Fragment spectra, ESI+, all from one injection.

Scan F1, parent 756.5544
86.0962 94 C5H12N+
184.0730 999 C5H15NO4P+
Result: Ion C42H79NO8P+, likely [M+H]+ of C42H78NO8P; structure open. Likely class: Glycerophospholipids. tR 11.3 min.

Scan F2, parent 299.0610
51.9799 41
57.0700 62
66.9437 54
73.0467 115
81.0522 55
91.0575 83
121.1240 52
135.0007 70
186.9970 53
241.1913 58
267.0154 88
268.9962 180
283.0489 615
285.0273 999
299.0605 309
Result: Not annotated. tR 11.5 min.

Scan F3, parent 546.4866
60.0445 65 C2H6NO+
91.9977 44
95.0854 43 C7H11+
137.1318 39 C10H17+
176.0108 26
191.1792 25 C14H23+
201.7700 23
322.2740 33 C20H36NO2+
356.4393 30
528.4761 235 C35H62NO2+ (loss of H2O)
546.4868 999 C35H64NO3+ precursor
Result: Ion formula probably C35H64NO3+. tR 11.2 min.

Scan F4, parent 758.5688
86.0963 76 C5H12N+
184.0730 999 C5H15NO4P+
Result: PC 34:2, C42H80NO8P, [M+H]+; phosphatidylcholine by its class-specific fragments. tR 11.9 min.

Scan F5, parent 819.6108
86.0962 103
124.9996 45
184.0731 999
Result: Not annotated. tR 11.7 min.

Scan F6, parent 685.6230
105.0697 554 C8H9+
117.0696 88 C9H9+
118.0497 92 C4H8NO3+
122.0961 69 C8H12N+
131.0852 140 C10H11+
145.1010 47 C11H13+
184.0730 59
355.2995 99 C25H39O+
384.3251 540 C26H42NO+
386.3409 999 C26H44NO+
401.3513 161 C26H45N2O+
403.3673 167 C26H47N2O+
Result: Ion formula probably C44H81N2O3+. tR 11.5 min.
Candidates for C44H80N2O3 [M+H]+, with the chance of each: CCCCCCCCCCCCCCCCCC(=O)NCc1cccc(CNC(=O)CCCCCCCCCCC(O)CCCCCC)c1 (15%) | CCCCCCCCCCCCCCCCCC(=O)NCc1ccc(CNC(=O)CCCCCCCCCCC(O)CCCCCC)cc1 (in silico) (4%) | other (81%)

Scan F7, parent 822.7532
57.0700 636 C4H9+
67.0543 394 C5H7+
69.0699 299 C5H9+
71.0855 647 C5H11+
81.0698 505 C6H9+
83.0853 386 C6H11+
85.1010 392 C6H13+
86.0961 130 C5H12N+
95.0854 829 C7H11+
97.1010 402 C7H13+
109.1010 400 C8H13+
111.1167 122 C8H15+
120.9660 137
121.1010 225 C9H13+
123.1163 204 C9H15+
135.1165 189 C10H15+
137.1319 100 C10H17+
184.0731 886 C9H12O4+•
207.9980 438
239.2364 156 C16H31O+
265.2517 111 C18H33O+
313.2757 189 C22H35N+•
523.4709 615 C33H63O4+
549.4875 999 C35H65O4+
551.5021 426 C35H67O4+
563.4999 102 C36H67O4+
577.5185 540 C37H69O4+
637.5682 104
Result: Level 4: C51H100NO6+. tR 11.5 min.

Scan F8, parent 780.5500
67.0541 61 C5H7+
81.0696 74 C6H9+
83.0854 55 C6H11+
86.0962 395 C5H12N+
93.0696 52 C7H9+
95.0854 85 C7H11+
109.1010 47 C8H13+
135.1168 46 C10H15+
146.9815 999 C2H5NaO4P+
184.0730 632
353.3344 49
575.5007 158
597.4814 479
639.5603 83
721.4761 89 C39H71NaO8P+ (loss of C3H9N)
Result: Ion C42H80NNaO8P+, likely [M+Na]+ of C42H80NO8P; structure open. Likely class: Glycerophospholipids. tR 11.9 min.

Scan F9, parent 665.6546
83.0852 58 C6H11+
100.1118 999 C6H14N+
117.1383 196 C6H17N2+
184.0734 140
364.3567 250 C24H46NO+
366.3718 235 C24H48NO+
381.3828 941 C24H49N2O+
383.3986 974 C24H51N2O+
647.6426 713 C42H83N2O2+ (loss of H2O)
Result: Ion C42H85N2O3+, likely [M+H]+ of C42H84N2O3; structure open. Likely class: Fatty Acyls. tR 11.3 min.
Candidates for C42H84N2O3 [M+H]+, with the chance of each: CCCCCCCCCCCCCCCCCC(=O)NCCCCCCNC(=O)CCCCCCCCCCC(O)CCCCCC (in silico) (18%) | CCCCCCCCCCCCCCCCCC(=O)NCCCCCCNC(=O)CC(O)CCCCCCCCCCCCCCC (in silico) (3%) | other (79%)

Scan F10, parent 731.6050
86.0963 84 C5H12N+
124.9995 40 C2H6O4P+
184.0730 999 C5H15NO4P+
Result: Fragments are those of a sphingomyelin. Mass fits SM 36:1;O2, C41H83N2O6P, as [M+H]+. tR 11.9 min.

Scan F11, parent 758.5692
86.0962 90 C5H12N+
184.0730 999 C5H15NO4P+
Result: Lipid PC 34:2 (C42H80NO8P, [M+H]+); chains and positions are not fixed. tR 11.7 min.

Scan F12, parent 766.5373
55.0544 127 C4H7+
57.0700 96 C4H9+
67.0542 337 C5H7+
69.0698 282 C5H9+
79.0541 216 C6H7+
81.0698 408 C6H9+
83.0853 221 C6H11+
86.0962 92 C5H12N+
91.0540 315 C7H7+
93.0698 268 C7H9+
95.0853 480 C7H11+
97.1011 159 C7H13+
105.0695 204 C8H9+
107.0852 126 C8H11+
109.1008 281 C8H13+
117.0694 81 C9H9+
119.0850 207 C9H11+
121.1010 276 C9H13+
123.1167 93 C9H15+
131.0853 93 C10H11+
133.1009 187 C10H13+
135.1167 231 C10H15+
184.0731 857 C5H15NO4P+
203.1785 171 C15H23+
265.2522 104 C18H33O+
330.2780 115 C22H36NO+
339.2886 999 C21H39O3+
625.5165 850
Result: Composition C43H77NO8P+; not identified further. tR 12.0 min.

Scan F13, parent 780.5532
86.0962 83 C5H12N+
184.0730 999 C5H15NO4P+
Result: Fragments are those of a phosphatidylcholine. Mass fits PC 36:5, C44H78NO8P, as [M+H]+. tR 11.3 min.

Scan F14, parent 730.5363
86.0962 98 C5H12N+
184.0730 999 C5H15NO4P+
Result: Lipid: PC 32:2 (C40H76NO8P, [M+H]+). Only the total of carbons and double bonds is known. tR 11.3 min.

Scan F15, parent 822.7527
57.0700 421 C4H9+
67.0542 206 C5H7+
69.0698 194 C5H9+
71.0854 400 C5H11+
74.0962 87 C4H12N+
81.0697 385 C6H9+
83.0853 302 C6H11+
85.1011 269 C6H13+
86.0962 140 C5H12N+
95.0853 621 C7H11+
97.1010 216 C7H13+
109.1009 376 C8H13+
120.9657 75
121.1012 202 C9H13+
123.1164 158 C9H15+
135.1166 176 C10H15+
137.1323 92 C10H17+
146.9812 75
184.0731 959 C9H12O4+•
185.0765 129
207.9980 200
239.2362 161 C16H31O+
313.2720 211 C19H37O3+
523.4708 391 C33H63O4+
549.4866 999 C35H65O4+
551.5024 599 C35H67O4+
563.5010 76 C36H67O4+
577.5178 313 C37H69O4+
Result: Level 4: C51H100NO6+. tR 11.6 min.

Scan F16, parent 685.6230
105.0697 640 C8H9+
117.0698 98 C9H9+
122.0963 69 C8H12N+
131.0854 123 C10H11+
145.1009 42 C11H13+
184.0729 68
355.2993 81 C25H39O+
384.3250 531 C26H42NO+
386.3407 999 C26H44NO+
401.3519 178 C26H45N2O+
403.3672 141 C26H47N2O+
Result: Ion formula probably C44H81N2O3+. tR 11.4 min.
Candidates for C44H80N2O3 [M+H]+, with the chance of each: CCCCCCCCCCCCCCCCCC(=O)NCc1cccc(CNC(=O)CCCCCCCCCCC(O)CCCCCC)c1 (15%) | CCCCCCCCCCCCCCCCCC(=O)NCc1ccc(CNC(=O)CCCCCCCCCCC(O)CCCCCC)cc1 (in silico) (4%) | other (81%)

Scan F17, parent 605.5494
53.0023 54 C3HO+
55.0543 279 C4H7+
57.0700 684 C4H9+
67.0542 255 C5H7+
69.0697 544 C5H9+
71.0854 600 C5H11+
81.0697 663 C6H9+
83.0854 415 C6H11+
85.1011 517 C6H13+
91.9911 69
93.0696 137 C7H9+
95.0854 864 C7H11+
97.1010 408 C7H13+
107.0857 83 C8H11+
109.1010 507 C8H13+
111.1167 235 C8H15+
121.1011 275 C9H13+
123.1166 190 C9H15+
125.1320 59 C9H17+
135.1168 242 C10H15+
137.1322 141 C10H17+
149.1324 106 C11H17+
247.2420 74 C18H31+
264.2675 131
265.2732 138
267.2685 74 C18H35O+
366.9655 69
605.5472 999 C39H73O4+ precursor
Result: Composition C39H73O4+; not identified further. tR 11.5 min.

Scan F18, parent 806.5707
86.0962 110 C5H12N+
184.0732 999 C5H15NO4P+
Result: Fragments are those of a phosphatidylcholine. Mass fits PC 38:6, C46H80NO8P, as [M+H]+. tR 11.5 min.

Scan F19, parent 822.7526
57.0700 431 C4H9+
67.0541 154 C5H7+
69.0698 229 C5H9+
71.0854 598 C5H11+
79.0542 66 C6H7+
81.0697 508 C6H9+
83.0854 334 C6H11+
85.1009 434 C6H13+
86.0962 70
95.0854 704 C7H11+
97.1010 291 C7H13+
109.1008 367 C8H13+
111.1164 100 C8H15+
121.1010 168 C9H13+
123.1162 121 C9H15+
135.1163 157 C10H15+
146.9815 150
184.0730 454
211.2033 66
239.2359 127 C16H31O+
265.2513 121 C18H33O+
313.2728 92 C19H37O3+
523.4702 728 C33H63O4+
549.4862 999 C35H65O4+
551.5026 420 C35H67O4+
563.5007 133 C36H67O4+
577.5179 617 C37H69O4+
637.5679 70
Result: Lipid: TG 48:1 (C51H96O6, [M+NH4]+). tR 11.4 min.

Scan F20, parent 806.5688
74.0963 66 C4H12N+
86.0962 88 C5H12N+
184.0732 999 C5H15NO4P+
Result: Fragments are those of a phosphatidylcholine. Mass fits PC 38:6, C46H80NO8P, as [M+H]+. tR 11.6 min.

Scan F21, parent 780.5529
86.0963 90 C5H12N+
124.9994 43 C2H6O4P+
184.0731 999 C5H15NO4P+
Result: Ion C44H79NO8P+, likely [M+H]+ of C44H78NO8P; structure open. tR 11.5 min.

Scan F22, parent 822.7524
57.0700 256 C4H9+
67.0541 76 C5H7+
69.0698 113 C5H9+
71.0854 198 C5H11+
81.0697 230 C6H9+
83.0853 142 C6H11+
85.1010 155 C6H13+
86.0962 133 C5H12N+
95.0854 253 C7H11+
97.1009 124 C7H13+
109.1009 149 C8H13+
111.0801 54 C7H11O+
111.1167 45 C8H15+
121.1008 121 C9H13+
123.1168 99 C9H15+
135.1167 88 C10H15+
137.1320 49 C10H17+
146.9813 79
184.0731 999 C9H12O4+•
185.0770 142
207.9977 84
219.2109 45 C16H27+
239.2367 71 C16H31O+
313.2736 179 C19H37O3+
523.4700 60 C33H63O4+
549.4866 547 C35H65O4+
551.5032 417 C35H67O4+
577.5168 100 C37H69O4+
Result: Level 4: C51H100NO6+. tR 11.8 min.

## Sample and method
Sample origin: Homo sapiens
Instrument: Thermo Q Exactive Orbitrap
Run details: strain: A549; genotype: wild type; time: 24 hours; material: lung cancer cells; method: reversed phase C18, positive mode; sample source: A549 cell line
Dataset: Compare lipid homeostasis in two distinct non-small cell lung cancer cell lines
